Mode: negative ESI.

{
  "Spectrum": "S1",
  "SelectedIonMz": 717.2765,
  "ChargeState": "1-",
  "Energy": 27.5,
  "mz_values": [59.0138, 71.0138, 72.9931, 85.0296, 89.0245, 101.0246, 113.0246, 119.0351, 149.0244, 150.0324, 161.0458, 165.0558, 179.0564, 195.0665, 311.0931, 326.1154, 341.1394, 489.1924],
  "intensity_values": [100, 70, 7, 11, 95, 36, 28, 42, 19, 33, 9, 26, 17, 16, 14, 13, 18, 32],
  "assignment": ["C2H3O2-", "C3H3O2-", "C2HO3-", "C4H5O2-", "C3H5O3-", "C4H5O3-", "C5H5O3-", "C4H7O4-", "C8H5O3-", "C8H6O3-•", "C6H9O5-", "C9H9O3-", "C6H11O6-", "C10H11O4-", "C18H15O5-", "", "C20H21O5-", "C29H29O7-"]
}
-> Likely formula C36H46O15 ([M-H]-, ion C36H45O15-).

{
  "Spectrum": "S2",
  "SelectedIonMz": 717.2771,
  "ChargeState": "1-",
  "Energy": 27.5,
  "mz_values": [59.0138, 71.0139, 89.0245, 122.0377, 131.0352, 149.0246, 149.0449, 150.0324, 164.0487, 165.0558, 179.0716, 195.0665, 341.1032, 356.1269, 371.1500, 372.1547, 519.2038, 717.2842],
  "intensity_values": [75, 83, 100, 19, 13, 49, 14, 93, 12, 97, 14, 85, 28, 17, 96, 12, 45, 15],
  "assignment": ["C2H3O2-", "C3H3O2-", "C3H5O3-", "C7H6O2-•", "C5H7O4-", "C8H5O3-", "C5H9O5-", "C8H6O3-•", "C9H8O3-•", "C9H9O3-", "C10H11O3-", "C10H11O4-", "C19H17O6-", "C20H20O6-•", "C21H23O6-", "", "C30H31O8-", "C36H45O15- precursor"]
}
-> Likely formula C36H46O15 ([M-H]-, ion C36H45O15-).

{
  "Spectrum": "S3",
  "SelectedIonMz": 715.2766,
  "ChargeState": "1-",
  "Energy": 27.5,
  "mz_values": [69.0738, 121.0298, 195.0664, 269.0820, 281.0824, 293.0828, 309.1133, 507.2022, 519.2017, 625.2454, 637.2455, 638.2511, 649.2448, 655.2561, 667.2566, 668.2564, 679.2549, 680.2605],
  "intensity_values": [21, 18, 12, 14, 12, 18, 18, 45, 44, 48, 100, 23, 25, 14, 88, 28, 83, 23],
  "assignment": ["", "C7H5O2-", "C10H11O4-", "C16H13O4-", "C17H13O4-", "C18H13O4-", "C19H17O4-", "C29H31O8-", "C30H31O8-", "C37H37O9- (C3H6O3 lost)", "C38H37O9- (C2H6O3 lost)", "", "C39H37O9- (CH6O3 lost)", "C38H39O10- (C2H4O2 lost)", "C39H39O10- (CH4O2 lost)", "", "C40H39O10- (2 H2O lost)", ""]
}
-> The ion is C40H43O12-.

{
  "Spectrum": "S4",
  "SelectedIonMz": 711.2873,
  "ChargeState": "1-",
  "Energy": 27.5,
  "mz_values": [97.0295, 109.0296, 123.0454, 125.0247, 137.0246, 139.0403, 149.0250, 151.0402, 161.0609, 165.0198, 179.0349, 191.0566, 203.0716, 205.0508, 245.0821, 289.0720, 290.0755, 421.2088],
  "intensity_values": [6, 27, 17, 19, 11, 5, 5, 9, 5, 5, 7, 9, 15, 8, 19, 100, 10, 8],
  "assignment": ["C5H5O2-", "C6H5O2-", "C7H7O2-", "C6H5O3-", "C7H5O3-", "C7H7O3-", "C8H5O3-", "C8H7O3-", "C10H9O2-", "C8H5O4-", "C9H7O4-", "C7H11O6-", "C12H11O3-", "C11H9O4-", "C14H13O4-", "C15H13O6-", "", "C19H33O10-"]
}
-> Tentative composition C34H47O16-.

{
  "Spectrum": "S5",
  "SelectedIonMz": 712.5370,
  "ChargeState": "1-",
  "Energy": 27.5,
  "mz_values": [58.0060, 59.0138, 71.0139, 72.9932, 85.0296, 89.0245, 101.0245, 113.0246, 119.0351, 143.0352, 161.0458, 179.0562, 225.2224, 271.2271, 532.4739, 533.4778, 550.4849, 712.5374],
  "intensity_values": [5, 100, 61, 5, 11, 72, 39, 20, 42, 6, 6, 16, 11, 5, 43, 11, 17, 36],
  "assignment": ["", "C2H3O2-", "C3H3O2-", "C2HO3-", "C4H5O2-", "C3H5O3-", "C4H5O3-", "C5H5O3-", "C4H7O4-", "C6H7O4-", "C6H9O5-", "C6H11O6-", "C15H29O-", "", "C34H62NO3-", "", "C34H64NO4-", "C40H74NO9- precursor"]
}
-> The ion is C40H74NO9-.

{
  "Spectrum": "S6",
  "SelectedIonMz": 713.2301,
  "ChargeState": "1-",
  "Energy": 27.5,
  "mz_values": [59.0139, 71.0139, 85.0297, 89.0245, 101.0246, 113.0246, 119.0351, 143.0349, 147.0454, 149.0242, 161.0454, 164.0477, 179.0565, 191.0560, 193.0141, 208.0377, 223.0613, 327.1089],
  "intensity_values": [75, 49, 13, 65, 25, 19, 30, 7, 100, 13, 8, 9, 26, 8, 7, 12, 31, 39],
  "assignment": ["C2H3O2-", "C3H3O2-", "", "C3H5O3-", "C4H5O3-", "C5H5O3-", "C4H7O4-", "", "C9H7O2-", "C8H5O3-", "", "", "", "", "", "", "", "C15H19O8-"]
}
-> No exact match. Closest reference: Neonuezhenide, CC=C1C(OC2OC(CO)C(O)C(O)C2O)OC=C(C(=O)OC)C1CC(=O)OCC1OC(OCCc2ccc(O)c(O)c2)C(O)C(O)C1O ([M-H]- 701.2298), shifted by +12.0000 (+C). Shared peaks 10, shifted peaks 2. So [M-H]- of C32H42O18. The link is tentative.

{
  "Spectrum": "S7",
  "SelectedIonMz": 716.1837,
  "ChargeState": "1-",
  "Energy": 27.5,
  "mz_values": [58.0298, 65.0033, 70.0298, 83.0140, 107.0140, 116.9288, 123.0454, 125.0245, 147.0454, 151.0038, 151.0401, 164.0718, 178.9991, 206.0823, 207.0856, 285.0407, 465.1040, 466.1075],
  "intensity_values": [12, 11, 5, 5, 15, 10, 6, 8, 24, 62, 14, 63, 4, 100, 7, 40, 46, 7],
  "assignment": ["C2H4NO-", "C4HO-", "C3H4NO-", "C4H3O2-", "", "", "C7H7O2-", "C6H5O3-", "C9H7O2-", "", "C8H7O3-", "C9H10NO2-", "", "C11H12NO3-", "", "C15H9O6-", "C21H21O12-", ""]
}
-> Level 4: C33H35NO17 | [M-H]-.

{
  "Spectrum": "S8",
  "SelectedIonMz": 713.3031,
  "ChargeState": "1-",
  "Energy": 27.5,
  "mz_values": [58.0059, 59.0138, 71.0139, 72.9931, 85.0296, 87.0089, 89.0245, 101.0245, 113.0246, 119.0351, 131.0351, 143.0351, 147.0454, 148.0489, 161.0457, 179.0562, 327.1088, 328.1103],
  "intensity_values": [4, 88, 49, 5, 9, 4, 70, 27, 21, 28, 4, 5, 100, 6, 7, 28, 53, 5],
  "assignment": ["", "C2H3O2-", "C3H3O2-", "C2HO3-", "C4H5O2-", "", "C3H5O3-", "C4H5O3-", "C5H5O3-", "C4H7O4-", "C5H7O4-", "C6H7O4-", "C9H7O2-", "", "C6H9O5-", "C6H11O6-", "C15H19O8-", ""]
}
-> Likely formula C34H50O16 ([M-H]-, ion C34H49O16-).

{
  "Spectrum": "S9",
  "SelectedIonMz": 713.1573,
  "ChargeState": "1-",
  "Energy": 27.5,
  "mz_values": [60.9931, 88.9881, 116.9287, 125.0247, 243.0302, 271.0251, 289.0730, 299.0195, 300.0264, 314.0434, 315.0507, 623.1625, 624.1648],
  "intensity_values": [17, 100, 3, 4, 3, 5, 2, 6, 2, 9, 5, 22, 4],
  "assignment": ["CHO3-", "C2HO4-", "", "", "", "", "", "", "", "", "C16H11O7-", "C28H31O16- (C2H2O4 lost)", ""]
}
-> Tentative composition C30H33O20-.

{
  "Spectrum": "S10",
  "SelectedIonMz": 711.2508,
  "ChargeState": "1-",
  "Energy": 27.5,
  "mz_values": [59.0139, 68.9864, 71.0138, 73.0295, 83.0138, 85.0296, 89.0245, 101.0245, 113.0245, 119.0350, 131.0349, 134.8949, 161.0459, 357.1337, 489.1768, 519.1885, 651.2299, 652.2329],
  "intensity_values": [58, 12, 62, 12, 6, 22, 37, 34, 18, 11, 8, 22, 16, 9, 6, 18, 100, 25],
  "assignment": ["C2H3O2-", "", "C3H3O2-", "C3H5O2-", "C4H3O2-", "C4H5O2-", "C3H5O3-", "C4H5O3-", "C5H5O3-", "C4H7O4-", "C5H7O4-", "", "C6H9O5-", "", "C25H29O10-", "C26H31O11-", "C31H39O15- (C2H4O2 lost)", ""]
}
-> The ion is C33H43O17-.

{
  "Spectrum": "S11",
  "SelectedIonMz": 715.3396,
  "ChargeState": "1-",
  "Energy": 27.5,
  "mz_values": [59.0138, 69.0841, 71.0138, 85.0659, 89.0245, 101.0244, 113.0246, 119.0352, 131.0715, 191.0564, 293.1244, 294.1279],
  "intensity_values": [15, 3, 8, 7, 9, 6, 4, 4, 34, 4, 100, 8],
  "assignment": ["C2H3O2-", "", "C3H3O2-", "C5H9O-", "C3H5O3-", "C4H5O3-", "", "C4H7O4-", "C6H11O3-", "C7H11O6-", "C12H21O8-", ""]
}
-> Formula only (level 4): ion C31H55O18-; adduct uncertain.

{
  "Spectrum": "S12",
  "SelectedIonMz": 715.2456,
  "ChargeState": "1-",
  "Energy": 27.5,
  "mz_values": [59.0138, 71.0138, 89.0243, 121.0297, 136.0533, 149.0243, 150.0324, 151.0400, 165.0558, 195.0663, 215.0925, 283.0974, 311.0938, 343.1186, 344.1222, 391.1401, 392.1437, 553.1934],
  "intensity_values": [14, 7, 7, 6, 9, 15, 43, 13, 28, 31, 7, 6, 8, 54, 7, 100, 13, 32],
  "assignment": ["C2H3O2-", "C3H3O2-", "C3H5O3-", "C7H5O2-", "", "C8H5O3-", "C8H6O3-•", "C8H7O3-", "C9H9O3-", "C10H11O4-", "C10H15O5-", "C17H15O4-", "C18H15O5-", "C19H19O6-", "", "C20H23O8-", "", "C26H33O13-"]
}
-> Likely formula C32H44O18 ([M-H]-, ion C32H43O18-).

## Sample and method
Species named by the depositors: Schisandra chinensis
MS platform: Q Exactive
Dataset: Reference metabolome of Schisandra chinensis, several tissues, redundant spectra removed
